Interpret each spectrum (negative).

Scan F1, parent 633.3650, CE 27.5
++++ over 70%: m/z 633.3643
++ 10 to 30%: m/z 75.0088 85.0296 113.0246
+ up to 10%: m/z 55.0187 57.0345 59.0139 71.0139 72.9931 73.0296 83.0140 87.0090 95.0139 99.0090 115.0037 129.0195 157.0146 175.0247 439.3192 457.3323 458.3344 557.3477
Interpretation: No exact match. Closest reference: Olean-12-en-28-oic acid, 3-(beta-D-glucopyranuronosyloxy)-23-hydroxy-, (3beta,5xi,9xi,18xi)-, CC1(C)CCC2(C(=O)O)CCC3(C)C(=CCC4C5(C)CCC(OC6OC(C(=O)O)C(O)C(O)C6O)C(C)(CO)C5CCC43C)C2C1 ([M-H]- 647.3801), shifted by -14.0157 (-CH2). Likely C35H54O10, observed as [M-H]-. Suggests one CH2 fewer (demethylated form or lower homolog).

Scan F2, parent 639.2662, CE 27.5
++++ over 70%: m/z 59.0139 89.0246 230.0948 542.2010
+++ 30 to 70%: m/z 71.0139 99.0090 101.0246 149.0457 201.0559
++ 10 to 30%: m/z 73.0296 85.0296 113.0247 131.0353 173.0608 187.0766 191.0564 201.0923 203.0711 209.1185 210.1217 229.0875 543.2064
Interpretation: Peaks explained: 89.0246 C3H5O3-, 71.0139 C3H3O2-, 59.0139 C2H3O2-. Tentative composition C31H43O14-.

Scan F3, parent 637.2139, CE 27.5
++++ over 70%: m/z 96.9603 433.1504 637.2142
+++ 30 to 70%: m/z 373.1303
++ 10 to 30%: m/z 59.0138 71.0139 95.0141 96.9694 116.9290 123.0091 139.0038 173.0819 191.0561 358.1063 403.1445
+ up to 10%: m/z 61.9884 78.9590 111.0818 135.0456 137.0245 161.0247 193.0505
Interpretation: Assigned ions: 433.1504 C22H25O9-, 373.1303 C20H21O7-. Ion C30H37O15-, likely [M-H]- of C30H38O15; structure open.

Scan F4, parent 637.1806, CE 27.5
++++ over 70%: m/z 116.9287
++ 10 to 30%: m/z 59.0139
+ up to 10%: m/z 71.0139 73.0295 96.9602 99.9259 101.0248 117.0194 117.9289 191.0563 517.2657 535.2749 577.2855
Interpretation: Not annotated.

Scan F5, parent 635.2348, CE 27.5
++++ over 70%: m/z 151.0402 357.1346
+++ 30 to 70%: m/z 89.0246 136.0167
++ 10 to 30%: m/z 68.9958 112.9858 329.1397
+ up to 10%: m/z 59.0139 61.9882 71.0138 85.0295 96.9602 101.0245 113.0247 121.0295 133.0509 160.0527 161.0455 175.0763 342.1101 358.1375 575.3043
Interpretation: Main product ions: 357.1346 C20H21O6-, 151.0402 C8H7O3-, 89.0246 C3H5O3-. Ion C31H39O14-, likely [M-H]- of C31H40O14; structure open.

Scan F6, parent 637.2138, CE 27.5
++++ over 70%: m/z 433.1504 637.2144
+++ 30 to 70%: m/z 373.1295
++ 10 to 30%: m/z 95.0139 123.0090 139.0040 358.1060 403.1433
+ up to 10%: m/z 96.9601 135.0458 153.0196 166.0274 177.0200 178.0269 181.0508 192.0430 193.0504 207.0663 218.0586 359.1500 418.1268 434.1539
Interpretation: Main product ions: 433.1504 C22H25O9-, 373.1295 C20H21O7-, 181.0508 C9H9O4-, 95.0139 C5H3O2-. Ion C30H37O15-, likely [M-H]- of C30H38O15; structure open. Likely class: Lignan glycosides.

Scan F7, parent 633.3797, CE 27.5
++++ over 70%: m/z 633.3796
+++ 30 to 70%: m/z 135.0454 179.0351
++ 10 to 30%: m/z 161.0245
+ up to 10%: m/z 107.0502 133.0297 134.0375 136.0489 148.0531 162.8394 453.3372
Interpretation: Fragments: 453.3372 C30H45O3-, 179.0351 C9H7O4-, 161.0245 C9H5O3-, 135.0454 C8H7O2-. Ion C39H53O7-, likely [M-H]- of C39H54O7; structure open. Likely class: Prenol lipids.
Structure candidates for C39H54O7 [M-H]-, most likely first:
- Myriceric acid B, CC1(C)CCC2(C(=O)O)CCC3(COC(=O)C=Cc4ccc(O)c(O)c4)C(=CCC4C5(C)CCC(O)C(C)(C)C5CCC43C)C2C1 (12%)
- 2-O-caffeoyl maslinic acid, CC1(C)CCC2(C(=O)O)CCC3(C)C(=CCC4C5(C)CC(OC(=O)C=Cc6ccc(O)c(O)c6)C(O)C(C)(C)C5CCC43C)C2C1 (5%)
- CC1CCC2(C(=O)O)CCC3(COC(=O)C=Cc4ccc(O)c(O)c4)C(=CCC4C5(C)CCC(O)C(C)(C)C5CCC43C)C2C1C (in silico) (3%)
- none of these (80%)

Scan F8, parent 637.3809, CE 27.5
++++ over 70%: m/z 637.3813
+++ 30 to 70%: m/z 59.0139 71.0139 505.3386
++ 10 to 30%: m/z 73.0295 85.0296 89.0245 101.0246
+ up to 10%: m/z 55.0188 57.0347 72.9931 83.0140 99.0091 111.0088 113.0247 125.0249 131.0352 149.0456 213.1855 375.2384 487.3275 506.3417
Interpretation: Fragments: 505.3386 C26H49O9-, 101.0246 C4H5O3-, 89.0245 C3H5O3-, 85.0296 C4H5O2-, 71.0139 C3H3O2-, 59.0139 C2H3O2-. Ion C31H57O13-, likely [M-H]- of C31H58O13; structure open.

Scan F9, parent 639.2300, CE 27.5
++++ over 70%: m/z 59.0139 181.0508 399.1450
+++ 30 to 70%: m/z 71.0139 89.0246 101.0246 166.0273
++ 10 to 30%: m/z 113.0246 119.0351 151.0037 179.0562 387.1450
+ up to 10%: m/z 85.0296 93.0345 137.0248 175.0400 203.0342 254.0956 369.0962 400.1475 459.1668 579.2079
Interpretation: Assigned ions: 399.1450 C22H23O7-, 59.0139 C2H3O2-. The ion is C30H39O15-.

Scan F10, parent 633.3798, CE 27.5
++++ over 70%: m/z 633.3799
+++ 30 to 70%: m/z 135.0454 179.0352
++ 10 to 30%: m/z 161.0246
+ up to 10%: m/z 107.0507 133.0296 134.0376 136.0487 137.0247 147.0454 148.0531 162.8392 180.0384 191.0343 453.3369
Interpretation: Fragments: 179.0352 C9H7O4-, 161.0246 C9H5O3-, 135.0454 C8H7O2-. Ion C39H53O7-, likely [M-H]- of C39H54O7; structure open. Likely class: Prenol lipids.
Structure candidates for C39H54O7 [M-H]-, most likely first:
- Myriceric acid B, CC1(C)CCC2(C(=O)O)CCC3(COC(=O)C=Cc4ccc(O)c(O)c4)C(=CCC4C5(C)CCC(O)C(C)(C)C5CCC43C)C2C1 (12%)
- 2-O-caffeoyl maslinic acid, CC1(C)CCC2(C(=O)O)CCC3(C)C(=CCC4C5(C)CC(OC(=O)C=Cc6ccc(O)c(O)c6)C(O)C(C)(C)C5CCC43C)C2C1 (5%)
- CC1CCC2(C(=O)O)CCC3(COC(=O)C=Cc4ccc(O)c(O)c4)C(=CCC4C5(C)CCC(O)C(C)(C)C5CCC43C)C2C1C (in silico) (3%)
- none of these (80%)

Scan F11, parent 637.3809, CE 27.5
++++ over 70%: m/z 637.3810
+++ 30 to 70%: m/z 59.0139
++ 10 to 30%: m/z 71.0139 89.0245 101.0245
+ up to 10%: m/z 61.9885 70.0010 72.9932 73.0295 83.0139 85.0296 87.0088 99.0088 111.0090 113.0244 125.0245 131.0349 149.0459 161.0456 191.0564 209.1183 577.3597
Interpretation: Ion C31H57O13-, likely [M-H]- of C31H58O13; structure open.

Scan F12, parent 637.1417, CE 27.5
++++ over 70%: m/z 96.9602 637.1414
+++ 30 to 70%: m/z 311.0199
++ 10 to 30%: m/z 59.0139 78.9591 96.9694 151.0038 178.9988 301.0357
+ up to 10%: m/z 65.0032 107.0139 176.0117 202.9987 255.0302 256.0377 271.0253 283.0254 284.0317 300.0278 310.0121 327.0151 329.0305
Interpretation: No confident match or formula.

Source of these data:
Source given for the study: Ilex latifolia
Acquired on: Q Exactive
Dataset: Reference metabolome of Ilex latifolia, several tissues, redundant spectra removed
